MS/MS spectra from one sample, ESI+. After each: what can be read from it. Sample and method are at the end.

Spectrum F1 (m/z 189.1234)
#1 [51.9913,4]
#2 [56.9178,5]
#3 [70.0654,9] C4H8N+
#4 [86.0964,100] C5H12N+
#5 [95.0603,44] C5H7N2+
#6 [113.0342,7]
#7 [120.1112,6]
#8 [132.1018,72] C6H14NO2+
#9 [134.0600,11]
#10 [143.1180,43] C7H15N2O+
#11 [145.0758,6]
#12 [163.8981,6]
Assignment: Likely formula C8H16N2O3 ([M+H]+, ion C8H17N2O3+). Class: Carboxylic acids and derivatives. tR 0.6 min.
Ranked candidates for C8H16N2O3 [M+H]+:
  Gly-Ile, CCC(C)C(NC(=O)CN)C(=O)O (15%)
  Gly-Leu, CC(C)CC(NC(=O)CN)C(=O)O (12%)
  other (73%)

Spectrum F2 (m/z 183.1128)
#1 [70.0653,4] C4H8N+
#2 [82.0652,4] C5H8N+
#3 [83.0605,4] C4H7N2+
#4 [84.0809,35] C5H10N+
#5 [97.0758,4] C5H9N2+
#6 [100.0755,7] C5H10NO+
#7 [119.0599,7] C7H7N2+
#8 [123.0915,7] C7H11N2+
#9 [124.0755,3] C7H10NO+
#10 [131.9740,4]
#11 [137.1072,8] C8H13N2+
#12 [149.0708,5] C8H9N2O+
#13 [155.1178,9] C8H15N2O+
#14 [155.9743,3]
#15 [165.0656,26]
#16 [165.1021,31] C9H13N2O+
#17 [166.0733,4]
#18 [183.1125,100] precursor
Assignment: Ion formula C9H15N2O2+; adduct and structure open. tR 0.5 min.

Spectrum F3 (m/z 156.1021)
#1 [56.0500,4] C3H6N+
#2 [72.9373,1]
#3 [86.0964,4] C5H12N+
#4 [93.0701,3] C7H9+
#5 [95.0495,1] C6H7O+
#6 [95.0854,3] C7H11+
#7 [96.0808,1] C6H10N+
#8 [97.0285,2] C5H5O2+
#9 [98.0598,4] C5H8NO+
#10 [109.0650,1] C7H9O+
#11 [110.0965,2] C7H12N+
#12 [111.0805,3] C7H11O+
#13 [112.0757,2] C6H10NO+
#14 [113.0592,1] C6H9O2+
#15 [121.0652,1] C8H9O+
#16 [138.0914,15] C8H12NO+
#17 [139.0754,12] C8H11O2+
#18 [156.1020,100] precursor
Assignment: Ion formula C8H14NO2+; adduct and structure open. tR 0.9 min.

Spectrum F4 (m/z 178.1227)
#1 [58.0656,31] C3H8N+
#2 [91.0545,17] C7H7+
#3 [119.0493,71] C8H7O+
#4 [178.1221,100] precursor
Assignment: Ion formula C11H16NO+; adduct and structure open. Class: Benzene and substituted derivatives. tR 1.0 min.
Ranked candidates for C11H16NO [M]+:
  (3-formylphenyl)methyl-trimethylazanium, C[N+](C)(C)Cc1cccc(C=O)c1 (34%)
  (2-formylphenyl)methyl-trimethylazanium, C[N+](C)(C)Cc1ccccc1C=O (27%)
  trimethyl(phenacyl)azanium, C[N+](C)(C)CC(=O)c1ccccc1 (16%)
  (4-formylphenyl)methyl-trimethylazanium, C[N+](C)(C)Cc1ccc(C=O)cc1 (4%)
  other (19%)

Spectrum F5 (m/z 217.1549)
#1 [52.9393,1]
#2 [58.0656,3] C3H8N+
#3 [70.0652,4] C4H8N+
#4 [72.0810,9] C4H10N+
#5 [114.1276,2] C7H16N+
#6 [130.0649,2]
#7 [136.0756,4] C8H10NO+
#8 [156.0763,3]
#9 [171.1492,44] C9H19N2O+
#10 [202.7637,2]
#11 [214.9990,2]
#12 [217.1546,100] precursor
Assignment: Likely formula C10H20N2O3 ([M+H]+, ion C10H21N2O3+). Class: Carboxylic acids and derivatives. tR 0.5 min.
Ranked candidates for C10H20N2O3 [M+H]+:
  Valylvaline, CC(C)C(N)C(=O)NC(C(=O)O)C(C)C (9%)
  2-[[2-(ethylamino)-2-oxoethyl]amino]-4-methylpentanoic acid, CCNC(=O)CNC(CC(C)C)C(=O)O (5%)
  other (86%)

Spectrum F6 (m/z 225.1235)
#1 [84.0805,3] C5H10N+
#2 [124.0754,3] C7H10NO+
#3 [153.0408,2]
#4 [163.1225,4] C10H15N2+
#5 [165.1021,8] C9H13N2O+
#6 [166.0863,4] C9H12NO2+
#7 [179.1183,10] C10H15N2O+
#8 [189.1019,5] C11H13N2O+
#9 [195.1124,6] C10H15N2O2+
#10 [207.1128,26] C11H15N2O2+
#11 [225.1231,100] precursor
Assignment: Likely formula C11H16N2O3 ([M+H]+, ion C11H17N2O3+). tR 0.4 min.

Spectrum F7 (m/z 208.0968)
#1 [55.0547,15] C4H7+
#2 [80.9291,4]
#3 [83.0494,5] C5H7O+
#4 [101.0596,22] C5H9O2+
#5 [108.0807,75] C7H10N+
#6 [149.0599,19] C9H9O2+
#7 [184.9696,7]
#8 [190.0850,41]
#9 [190.1219,5]
#10 [208.0963,100] precursor
Assignment: Likely formula C11H13NO3 ([M+H]+, ion C11H14NO3+). tR 0.6 min.
Ranked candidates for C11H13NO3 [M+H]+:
  3-[N-(4-methylphenyl)carbamoyl]propanoic acid, Cc1ccc(NC(=O)CCC(=O)O)cc1 (11%)
  other (89%)

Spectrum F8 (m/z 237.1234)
#1 [55.0548,15] C4H7+
#2 [61.0412,9]
#3 [88.1247,8]
#4 [101.0596,18] C5H9O2+
#5 [105.0337,22] C7H5O+
#6 [118.8798,8]
#7 [120.0810,95] C8H10N+
#8 [136.0494,8]
#9 [137.1074,77] C8H13N2+
#10 [151.1239,10] C9H15N2+
#11 [166.0866,100] C9H12NO2+
#12 [174.0922,15] C11H12NO+
#13 [235.2862,9]
#14 [237.1252,61] precursor
Assignment: Likely formula C12H16N2O3 ([M+H]+, ion C12H17N2O3+). tR 0.9 min.

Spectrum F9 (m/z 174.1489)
#1 [58.0655,7] C3H8N+
#2 [59.0733,5]
#3 [60.0560,1]
#4 [60.0812,29] C3H10N+
#5 [69.0702,4] C5H9+
#6 [70.0654,2] C4H8N+
#7 [73.0650,2] C4H9O+
#8 [87.0441,1]
#9 [114.0549,1]
#10 [128.0706,1]
#11 [146.0598,1]
#12 [174.1487,100] precursor
Assignment: Likely formula C9H19NO2 ([M+H]+, ion C9H20NO2+). Class: Carboxylic acids and derivatives. tR 0.4 min.
Ranked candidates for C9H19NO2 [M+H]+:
  3-methyl-2-(trimethylammonio)pentanoate, CCC(C)C(C(=O)[O-])[N+](C)(C)C (18%)
  [(1S)-1-carboxy-3-methylbutyl]-trimethylazanium, CC(C)CC(C(=O)[O-])[N+](C)(C)C (11%)
  other (71%)

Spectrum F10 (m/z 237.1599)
#1 [55.0547,2] C4H7+
#2 [101.0597,3] C5H9O2+
#3 [105.0334,4] C7H5O+
#4 [120.0808,15] C8H10N+
#5 [137.0984,2]
#6 [137.1075,13] C8H13N2+
#7 [166.0864,20] C9H12NO2+
#8 [174.0916,4] C11H12NO+
#9 [213.9202,2]
#10 [237.1598,100] precursor
Assignment: Ion formula C13H21N2O2+; adduct and structure open. tR 0.9 min.

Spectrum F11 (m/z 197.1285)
#1 [55.0548,3] C4H7+
#2 [70.0655,3] C4H8N+
#3 [84.0445,3] C4H6NO+
#4 [97.0759,21] C5H9N2+
#5 [101.0594,4] C5H9O2+
#6 [137.0598,3] C8H9O2+
#7 [137.0699,2] C7H9N2O+
#8 [137.1074,4] C8H13N2+
#9 [138.0909,4] C8H12NO+
#10 [151.0868,3] C8H11N2O+
#11 [151.1232,5] C9H15N2+
#12 [163.0868,5] C9H11N2O+
#13 [164.0581,4]
#14 [179.0814,15]
#15 [179.1178,23] C10H15N2O+
#16 [180.0654,14]
#17 [181.0616,3]
#18 [197.1284,100] precursor
Assignment: Ion formula C10H17N2O2+; adduct and structure open. tR 0.6 min.

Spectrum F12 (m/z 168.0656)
#1 [93.0335,4] C6H5O+
#2 [110.0362,24] C6H6O2+•
#3 [111.0439,24] C6H7O2+
#4 [112.0395,3]
#5 [116.9658,5]
#6 [122.0712,8]
#7 [125.0597,100] C7H9O2+
#8 [126.0744,5]
#9 [140.0342,46] C6H6NO3+
#10 [140.0707,4] C7H10NO2+
#11 [141.0378,13]
#12 [150.0912,4]
#13 [151.0391,22] C8H7O3+
#14 [151.0502,3]
#15 [168.0654,35] precursor
Assignment: Likely formula C8H9NO3 ([M+H]+, ion C8H10NO3+). Class: Phenols. tR 0.6 min.
Ranked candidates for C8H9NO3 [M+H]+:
  4-Hydroxy-3-methoxybenzamide, COc1cc(C(N)=O)ccc1O (51%)
  3-hydroxy-4-methoxybenzamide, COc1ccc(C(N)=O)cc1O (14%)
  other (35%)

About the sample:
Source given for the study: environmental samples
Acquired on: Q Exactive
Method: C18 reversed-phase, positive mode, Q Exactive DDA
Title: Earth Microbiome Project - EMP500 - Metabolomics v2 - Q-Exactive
